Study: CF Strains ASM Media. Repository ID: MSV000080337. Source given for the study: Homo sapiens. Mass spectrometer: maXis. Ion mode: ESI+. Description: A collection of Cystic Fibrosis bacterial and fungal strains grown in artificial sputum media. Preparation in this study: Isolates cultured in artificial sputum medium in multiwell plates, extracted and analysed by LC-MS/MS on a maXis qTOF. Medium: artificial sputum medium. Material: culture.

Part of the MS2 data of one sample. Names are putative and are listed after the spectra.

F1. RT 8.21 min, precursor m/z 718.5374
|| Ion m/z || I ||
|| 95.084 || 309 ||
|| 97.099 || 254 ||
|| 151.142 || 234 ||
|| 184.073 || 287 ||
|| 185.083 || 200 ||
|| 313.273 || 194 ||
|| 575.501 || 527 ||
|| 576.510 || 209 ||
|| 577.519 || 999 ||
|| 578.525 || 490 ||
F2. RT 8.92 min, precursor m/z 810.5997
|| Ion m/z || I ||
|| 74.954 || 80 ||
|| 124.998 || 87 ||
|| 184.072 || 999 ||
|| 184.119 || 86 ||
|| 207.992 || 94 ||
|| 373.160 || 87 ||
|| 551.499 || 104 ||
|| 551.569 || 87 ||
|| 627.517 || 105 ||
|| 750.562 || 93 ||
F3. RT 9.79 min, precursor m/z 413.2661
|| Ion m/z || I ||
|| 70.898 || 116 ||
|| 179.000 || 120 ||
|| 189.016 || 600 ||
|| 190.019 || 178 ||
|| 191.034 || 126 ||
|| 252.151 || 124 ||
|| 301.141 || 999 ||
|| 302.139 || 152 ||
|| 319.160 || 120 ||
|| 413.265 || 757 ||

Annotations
F1 (718.5374): The ion is C39H77NO8P+.
Assigned peaks: 95.084 = C7H11+ | 184.073 = C5H15NO4P+ | 313.273 = C19H37O3+ | 575.501 = C37H67O4+ (C2H10NO4P lost) | 576.510 = C33H71NO4P+ (C6H6O4 lost) | 577.519 = C37H69O4+ (C2H8NO4P lost)
F2 (810.5997): Fragments are those of a phosphatidylcholine. Mass fits PC 38:4, C46H84NO8P, as [M+H]+. Only the total of carbons and double bonds is known.
Assigned peaks: 184.072 = C5H15NO4P+
F3 (413.2661): C24H38NaO4+; most likely C24H38O4 as [M+Na]+. No structure assigned. Likely class: Benzene and substituted derivatives.
Candidates for C24H38O4 [M+Na]+, with the chance of each: 24% Dioctyl Phthalate, CCCCCCCCOC(=O)c1ccccc1C(=O)OCCCCCCCC | 7% Diisooctyl phthalate, CC(C)CCCCCOC(=O)c1ccccc1C(=O)OCCCCCC(C)C | 3% CCCCCCC(C)OC(=O)c1ccccc1C(=O)OC(C)CCCCCC | 66% not listed
Assigned peaks: 189.016 = C8H6NaO4+ | 301.141 = C16H22NaO4+ (C8H16 lost) | 413.265 = C24H38NaO4+ (precursor)
